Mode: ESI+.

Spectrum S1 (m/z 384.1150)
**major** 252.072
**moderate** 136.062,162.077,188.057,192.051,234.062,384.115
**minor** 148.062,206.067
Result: [M+H]+, C14H17N5O8, C1(O)C(CO)OC(n2cnc3c(NC(CC(=O)O)C(=O)O)ncnc32)C1O, S-N6-succinyladenosine [level 2]. Elutes at 8.2 min.
Peak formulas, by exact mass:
136.062 C5H6N5+ protonated adenine
148.062 C6H6N5+
162.077 C7H8N5+
188.057 C8H6N5O+
192.051 C7H6N5O2+
206.067 C8H8N5O2+
234.062 C9H8N5O3+
252.072 C9H10N5O4+ (piece *n1cnc2c(NC(CC(=O)O)C(=O)O)ncnc21)
384.115 C14H18N5O8+ (precursor)

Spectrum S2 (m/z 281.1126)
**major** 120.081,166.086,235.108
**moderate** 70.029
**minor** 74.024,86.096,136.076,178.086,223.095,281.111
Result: Tentative: Asp-Phe (C13H16N2O5, [M+H]+), NC(CC(=O)O)C(O)=NC(Cc1ccccc1)C(=O)O, or a close isomer. Elutes at 8.3 min.
Peak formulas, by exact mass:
70.029 C3H4NO+
120.081 C8H10N+
166.086 C9H12NO2+
235.108 C12H15N2O3+ loss of CH2O2
281.111 C13H17N2O5+ (precursor)

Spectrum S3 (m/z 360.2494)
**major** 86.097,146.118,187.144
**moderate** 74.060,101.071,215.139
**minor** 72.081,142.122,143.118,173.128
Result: Likely formula C17H33N3O5 ([M+H]+, ion C17H34N3O5+). Elutes at 8.4 min.
Peak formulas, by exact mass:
72.081 C4H10N+
74.060 C3H8NO+
86.097 C5H12N+
101.071 C4H9N2O+
142.122 C8H16NO+
143.118 C7H15N2O+
146.118 C7H16NO2+
173.128 C8H17N2O2+
187.144 C9H19N2O2+
215.139 C10H19N2O3+

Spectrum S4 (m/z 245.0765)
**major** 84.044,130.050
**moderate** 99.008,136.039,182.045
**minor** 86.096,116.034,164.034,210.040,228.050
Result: Likely formula C9H12N2O6 ([M+H]+, ion C9H13N2O6+). Elutes at 8.5 min.
Candidates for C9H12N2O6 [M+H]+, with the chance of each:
0.17 NC(=O)CCC(NC(=O)C=CC(=O)O)C(=O)O (in silico)
0.83 not listed
Peak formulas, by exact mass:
84.044 C4H6NO+
99.008 C4H3O3+
116.034 C4H6NO3+
130.050 C5H8NO3+
136.039 C7H6NO2+
164.034 C8H6NO3+ loss of CH7NO3
182.045 C8H8NO4+ loss of CH5NO2
210.040 C9H8NO5+ loss of H2O + NH3
228.050 C9H10NO6+ loss of NH3

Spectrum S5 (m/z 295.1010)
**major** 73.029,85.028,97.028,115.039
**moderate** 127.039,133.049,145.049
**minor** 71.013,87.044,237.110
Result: Ion formula C11H19O9+; adduct and structure open. Elutes at 8.6 min.
Peak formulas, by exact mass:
71.013 C3H3O2+
73.029 C3H5O2+
85.028 C4H5O2+
87.044 C4H7O2+
97.028 C5H5O2+
115.039 C5H7O3+
127.039 C6H7O3+
133.049 C5H9O4+
145.049 C6H9O4+

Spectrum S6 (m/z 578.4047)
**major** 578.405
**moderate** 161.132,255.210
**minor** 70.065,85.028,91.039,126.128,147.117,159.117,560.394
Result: Ion formula C33H56NO7+; adduct and structure open. Likely class: Steroids and steroid derivatives. Elutes at 8.6 min.
Peak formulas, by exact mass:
70.065 C4H8N+
85.028 C4H5O2+
91.039 C3H7O3+
126.128 C8H16N+
147.117 C11H15+
159.117 C12H15+
161.132 C12H17+
255.210 C19H27+
560.394 C33H54NO6+ loss of H2O
578.405 C33H56NO7+ (precursor)

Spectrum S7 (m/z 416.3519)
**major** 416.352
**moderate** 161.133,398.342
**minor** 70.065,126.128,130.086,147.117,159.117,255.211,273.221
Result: [M+H]+, C27H45NO2, CC1CCC2(NC1)OC1CC3C4CCC5CC(O)CCC5(C)C4CCC3(C)C1C2C, Tomatidine [level 2]. Elutes at 8.6 min.
Peak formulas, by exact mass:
70.065 C4H8N+
126.128 C8H16N+
147.117 C11H15+
159.117 C12H15+
161.133 C12H17+
255.211 C19H27+
273.221 C19H29O+
398.342 C27H44NO+ loss of H2O
416.352 C27H46NO2+ (precursor)

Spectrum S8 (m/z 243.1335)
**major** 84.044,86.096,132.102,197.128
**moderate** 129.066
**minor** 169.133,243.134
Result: Likely formula C11H18N2O4 ([M+H]+, ion C11H19N2O4+). Elutes at 8.6 min.
Candidates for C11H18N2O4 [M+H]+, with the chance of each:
0.04 3-(5-butan-2-yl-3,6-dioxopiperazin-2-yl)propanoic acid, CCC(C)C1NC(=O)C(CCC(=O)O)NC1=O
0.04 PyroglutamylIsoleucine, CCC(C)C(NC(=O)C1CCC(=O)N1)C(=O)O
0.04 Pyroglutamylleucine, CC(C)CC(NC(=O)C1CCC(=O)N1)C(=O)O
0.88 not listed
Peak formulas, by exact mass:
84.044 C4H6NO+
86.096 C5H12N+
129.066 C5H9N2O2+
132.102 C6H14NO2+
197.128 C10H17N2O2+ loss of CH2O2
243.134 C11H19N2O4+ (precursor)

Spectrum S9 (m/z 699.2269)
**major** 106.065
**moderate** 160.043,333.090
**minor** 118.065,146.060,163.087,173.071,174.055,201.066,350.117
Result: Likely formula C32H38N6O8S2 ([M+H]+, ion C32H39N6O8S2+). Elutes at 8.8 min.
Candidates, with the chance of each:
0.47 CC1(C)SC(C(NC(=O)C(N)c2ccccc2)C(=O)NC(C(=O)NC2C(=O)N3C2SC(C)(C)C3C(=O)O)c2ccccc2)NC1C(=O)O as [M+H]+
0.20 Ampicillin, CC1(C)SC2C(NC(=O)C(N)c3ccccc3)C(=O)N2C1C(=O)O as [2M+H]+
0.33 not listed
Peak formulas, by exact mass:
106.065 C7H8N+
118.065 C8H8N+
146.060 C9H8NO+
160.043 C6H10NO2S+
163.087 C9H11N2O+
173.071 C10H9N2O+
174.055 C10H8NO2+

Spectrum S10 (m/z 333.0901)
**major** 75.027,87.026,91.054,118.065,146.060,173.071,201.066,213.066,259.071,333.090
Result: Ion formula probably C16H17N2O4S+. Elutes at 8.8 min.
Peak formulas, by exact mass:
75.027 C3H7S+
87.026 C4H7S+
91.054 C7H7+
118.065 C8H8N+
146.060 C9H8NO+
173.071 C10H9N2O+
201.066 C11H9N2O2+
213.066 C12H9N2O2+
259.071 C13H11N2O4+ loss of C3H6S
333.090 C16H17N2O4S+ (precursor)

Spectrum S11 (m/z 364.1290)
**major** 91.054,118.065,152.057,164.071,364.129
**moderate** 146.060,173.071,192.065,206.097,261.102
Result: Ion formula C20H18N3O4+; adduct and structure open. Elutes at 8.8 min.
Peak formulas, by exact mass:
91.054 C7H7+
118.065 C8H8N+
146.060 C9H8NO+
164.071 C9H10NO2+
173.071 C10H9N2O+
192.065 C10H10NO3+
206.097 C15H12N+
261.102 C17H13N2O+
364.129 C20H18N3O4+ (precursor)

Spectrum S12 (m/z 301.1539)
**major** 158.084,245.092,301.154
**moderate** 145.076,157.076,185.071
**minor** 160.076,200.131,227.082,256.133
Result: Likely formula C17H20N2O3 ([M+H]+, ion C17H21N2O3+). Elutes at 8.8 min.
Peak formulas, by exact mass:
145.076 C9H9N2+
157.076 C10H9N2+
158.084 C10H10N2+•
160.076 C10H10NO+
185.071 C11H9N2O+
227.082 C13H11N2O2+ loss of C4H10O
245.092 C13H13N2O3+ loss of C4H8
301.154 C17H21N2O3+ (precursor)

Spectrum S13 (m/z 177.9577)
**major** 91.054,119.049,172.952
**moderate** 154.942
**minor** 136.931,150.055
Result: Not annotated. Elutes at 8.9 min.

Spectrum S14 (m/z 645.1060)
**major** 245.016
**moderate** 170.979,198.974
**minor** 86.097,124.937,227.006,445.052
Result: No annotation. Elutes at 8.9 min.

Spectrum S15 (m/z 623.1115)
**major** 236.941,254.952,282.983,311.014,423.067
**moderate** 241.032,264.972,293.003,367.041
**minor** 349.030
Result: Not annotated. Elutes at 8.9 min.

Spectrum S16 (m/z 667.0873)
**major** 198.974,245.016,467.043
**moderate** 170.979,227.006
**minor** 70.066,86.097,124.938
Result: Not annotated. Elutes at 9.0 min.

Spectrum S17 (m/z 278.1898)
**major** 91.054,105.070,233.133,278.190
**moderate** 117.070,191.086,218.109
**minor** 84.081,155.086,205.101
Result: Neutral formula C20H23N ([M+H]+); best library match Amitriptyline, SMILES CN(C)CCC=C1c2ccccc2CCc2ccccc21. No standard was run, so an isomer is possible. Elutes at 9.0 min.
Peak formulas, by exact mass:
84.081 C5H10N+
91.054 C7H7+ benzyl/tropylium
105.070 C8H9+
117.070 C9H9+
155.086 C12H11+
191.086 C15H11+ loss of C5H13N
205.101 C16H13+ (piece *C=C1c2ccccc2CCc2ccccc21)
218.109 C17H14+•
233.133 C18H17+ loss of C2H7N
278.190 C20H24N+ (precursor)

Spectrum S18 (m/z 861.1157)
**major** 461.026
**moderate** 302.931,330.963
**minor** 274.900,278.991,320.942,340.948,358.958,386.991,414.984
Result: Not annotated. Elutes at 9.1 min.

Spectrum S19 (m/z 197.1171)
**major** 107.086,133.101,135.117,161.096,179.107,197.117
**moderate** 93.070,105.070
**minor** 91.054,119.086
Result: Neutral formula C11H16O3 ([M+H]+); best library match Loliolide, SMILES CC1(C)CC(O)CC2(C)OC(=O)C=C12. Elutes at 9.1 min.
Peak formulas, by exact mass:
91.054 C7H7+
93.070 C7H9+
105.070 C8H9+ loss of C3H8O3
107.086 C8H11+ loss of C3H6O3
119.086 C9H11+ loss of C2H6O3
133.101 C10H13+ loss of CH2O2 + H2O
135.117 C10H15+ loss of CH2O3
161.096 C11H13O+ loss of 2 H2O
179.107 C11H15O2+ loss of H2O
197.117 C11H17O3+ (precursor)

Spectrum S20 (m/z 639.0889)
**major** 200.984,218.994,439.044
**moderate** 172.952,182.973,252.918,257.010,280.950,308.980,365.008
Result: Unknown. Elutes at 9.1 min.

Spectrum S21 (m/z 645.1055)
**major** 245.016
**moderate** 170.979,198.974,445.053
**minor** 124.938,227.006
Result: No confident match or formula. Elutes at 9.1 min.

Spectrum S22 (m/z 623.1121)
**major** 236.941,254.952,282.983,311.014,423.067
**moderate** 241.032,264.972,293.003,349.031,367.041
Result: Unknown. Elutes at 9.1 min.

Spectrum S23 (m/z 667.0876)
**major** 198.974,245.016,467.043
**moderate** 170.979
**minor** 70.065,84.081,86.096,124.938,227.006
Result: Not annotated. Elutes at 9.1 min.

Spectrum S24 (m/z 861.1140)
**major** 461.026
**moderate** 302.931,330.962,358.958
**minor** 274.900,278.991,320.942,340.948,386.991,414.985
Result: Not annotated. Elutes at 9.2 min.

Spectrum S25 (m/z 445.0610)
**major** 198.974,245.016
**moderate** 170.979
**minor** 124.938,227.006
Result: Not annotated. Elutes at 9.2 min.

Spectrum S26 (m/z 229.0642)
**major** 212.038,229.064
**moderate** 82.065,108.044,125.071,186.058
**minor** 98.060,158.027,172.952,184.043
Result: Ion formula C9H13N2O3S+; adduct and structure open. Likely class: Carboxylic acids and derivatives. Elutes at 9.3 min.
Peak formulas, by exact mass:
82.065 C5H8N+
108.044 C6H6NO+
125.071 C6H9N2O+
158.027 C6H8NO2S+ loss of C3H5NO
184.043 C8H10NO2S+ loss of CH3NO
186.058 C8H12NO2S+ loss of HNCO
212.038 C9H10NO3S+ loss of NH3
229.064 C9H13N2O3S+ (precursor)

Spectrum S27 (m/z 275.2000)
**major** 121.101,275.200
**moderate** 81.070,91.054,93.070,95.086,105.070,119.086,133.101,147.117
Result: Precursor ion composition C18H27O2+; no structure assigned. Elutes at 9.3 min.
Peak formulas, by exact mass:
81.070 C6H9+
91.054 C7H7+
93.070 C7H9+
95.086 C7H11+
105.070 C8H9+
119.086 C9H11+
121.101 C9H13+
133.101 C10H13+
147.117 C11H15+
275.200 C18H27O2+ (precursor)

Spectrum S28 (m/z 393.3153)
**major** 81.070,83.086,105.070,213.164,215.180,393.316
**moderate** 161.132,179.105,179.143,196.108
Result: Formula only (level 4): ion C28H41O+; adduct uncertain. Elutes at 9.4 min.
Peak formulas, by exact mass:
81.070 C6H9+
83.086 C6H11+
105.070 C8H9+
161.132 C12H17+
179.143 C12H19O+
213.164 C16H21+
215.180 C16H23+
393.316 C28H41O+ (precursor)

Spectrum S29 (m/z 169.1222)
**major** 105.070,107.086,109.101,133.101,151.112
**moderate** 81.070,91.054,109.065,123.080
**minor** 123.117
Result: Ion formula C10H17O2+; adduct and structure open. Elutes at 9.5 min.
Peak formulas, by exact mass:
81.070 C6H9+ loss of C4H8O2
91.054 C7H7+ loss of C3H10O2
105.070 C8H9+ loss of C2H8O2
107.086 C8H11+ loss of C2H6O2
109.065 C7H9O+ loss of C3H8O
109.101 C8H13+ loss of C2H4O2
123.080 C8H11O+ loss of C2H6O
123.117 C9H15+ loss of CH2O2
133.101 C10H13+ loss of 2 H2O
151.112 C10H15O+ loss of H2O

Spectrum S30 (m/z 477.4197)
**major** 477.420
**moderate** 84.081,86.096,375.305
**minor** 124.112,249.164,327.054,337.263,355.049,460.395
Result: Unassigned. Elutes at 9.6 min.

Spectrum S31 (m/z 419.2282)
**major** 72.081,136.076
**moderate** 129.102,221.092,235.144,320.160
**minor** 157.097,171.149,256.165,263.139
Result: Likely formula C21H30N4O5 ([M+H]+, ion C21H31N4O5+). Elutes at 9.7 min.
Candidates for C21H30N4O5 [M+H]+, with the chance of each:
0.17 CC(C)C1NC(=O)CNC(=O)C(Cc2ccc(O)cc2)NC(=O)C(C(C)C)NC1=O (in silico)
0.07 CC(C)C1NC(=O)C(Cc2ccc(O)cc2)NC(=O)CNC(=O)C(C(C)C)NC1=O (in silico)
0.76 not listed
Peak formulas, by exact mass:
72.081 C4H10N+
129.102 C6H13N2O+
136.076 C8H10NO+
157.097 C7H13N2O2+
171.149 C9H19N2O+
221.092 C11H13N2O3+
235.144 C13H19N2O2+
256.165 C12H22N3O3+
263.139 C14H19N2O3+
320.160 C16H22N3O4+ loss of C5H9NO

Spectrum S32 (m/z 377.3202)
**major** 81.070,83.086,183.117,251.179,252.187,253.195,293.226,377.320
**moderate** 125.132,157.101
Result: Ion formula C28H41+; adduct and structure open. Likely class: Steroids and steroid derivatives. Elutes at 9.7 min.
Candidates, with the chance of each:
0.10 CC(C)C(C)C=CC(C)C1CCC2C3=CC=C4C=CCCC4(C)C3=CCC21C as [M+H]+
0.03 1alpha-hydroxyvitamin D2, C=C1C(=CC=C2CCCC3(C)C2CCC3C(C)C=CC(C)C(C)C)CC(O)CC1O as [M+H-2H2O]+
0.87 not listed
Peak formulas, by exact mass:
81.070 C6H9+
83.086 C6H11+
125.132 C9H17+
157.101 C12H13+
183.117 C14H15+
251.179 C19H23+
252.187 C19H24+•
253.195 C19H25+
293.226 C22H29+ loss of C6H12
377.320 C28H41+ (precursor)

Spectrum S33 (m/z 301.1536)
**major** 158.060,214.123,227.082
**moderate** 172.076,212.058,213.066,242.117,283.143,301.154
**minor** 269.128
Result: Ion formula probably C17H21N2O3+. Elutes at 9.7 min.
Peak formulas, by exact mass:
158.060 C10H8NO+
172.076 C11H10NO+
212.058 C12H8N2O2+•
213.066 C12H9N2O2+ loss of C5H12O
214.123 C14H16NO+ loss of C3H5NO2
227.082 C13H11N2O2+ loss of C4H10O
242.117 C15H16NO2+ loss of C2H5NO
269.128 C16H17N2O2+ loss of CH4O
283.143 C17H19N2O2+ loss of H2O
301.154 C17H21N2O3+ (precursor)

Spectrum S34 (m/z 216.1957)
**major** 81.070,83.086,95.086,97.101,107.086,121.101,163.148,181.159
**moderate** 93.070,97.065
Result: Ion formula C12H26NO2+; adduct and structure open. Elutes at 9.7 min.
Peak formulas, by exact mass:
81.070 C6H9+
83.086 C6H11+
93.070 C7H9+
95.086 C7H11+
97.065 C6H9O+
97.101 C7H13+
107.086 C8H11+
121.101 C9H13+ loss of C3H13NO2
163.148 C12H19+ loss of 2 H2O + NH3
181.159 C12H21O+ loss of H2O + NH3

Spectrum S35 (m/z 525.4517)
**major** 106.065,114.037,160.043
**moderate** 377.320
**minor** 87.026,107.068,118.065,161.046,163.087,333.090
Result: No annotation. Elutes at 9.8 min.

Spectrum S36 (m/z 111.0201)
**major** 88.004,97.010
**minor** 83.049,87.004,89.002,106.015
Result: Not annotated. Elutes at 9.9 min.

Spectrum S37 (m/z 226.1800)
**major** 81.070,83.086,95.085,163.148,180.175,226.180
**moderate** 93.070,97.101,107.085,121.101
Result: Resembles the [M+H-H2O]+ spectrum of Brassylic acid (O=C(O)CCCCCCCCCCCC(=O)O, m/z 227.1642); the precursor differs by +HN -O. That gives C13H24NO2+. Reads as O replaced by NH (such as acid to amide). The scaffold is a hypothesis. Elutes at 10.0 min.
Peak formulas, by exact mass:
81.070 C6H9+
83.086 C6H11+
93.070 C7H9+
95.085 C7H11+
97.101 C7H13+
107.085 C8H11+
121.101 C9H13+
163.148 C12H19+ loss of CH5NO2
180.175 C12H22N+ loss of CH2O2
226.180 C13H24NO2+ (precursor)

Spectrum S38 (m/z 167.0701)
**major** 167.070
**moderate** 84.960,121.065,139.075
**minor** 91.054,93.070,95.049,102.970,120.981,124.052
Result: Likely formula C9H10O3 ([M+H]+, ion C9H11O3+). Elutes at 10.0 min.
Candidates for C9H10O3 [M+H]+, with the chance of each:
0.10 4,6-Dihydroxy-2,3-dimethylbenzaldehyde, Cc1c(O)cc(O)c(C=O)c1C
0.08 2,4-Dihydroxy-3,6-dimethylbenzaldehyde, Cc1cc(O)c(C)c(O)c1C=O
0.82 not listed
Peak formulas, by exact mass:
91.054 C7H7+ loss of C2H4O3
93.070 C7H9+ loss of C2H2O3
95.049 C6H7O+ loss of C3H4O2
121.065 C8H9O+ loss of CH2O2
124.052 C7H8O2+•
139.075 C8H11O2+ loss of CO
167.070 C9H11O3+ (precursor)

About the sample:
Species: Ampelomyces
Mass spectrometer: Q Exactive
Run details: extract: methanol-water (1:1); material: fungal Mycelia; method: Scherzo column, positive ESI, Q Exactive
Study: Tomato Endophyte Positive Mode
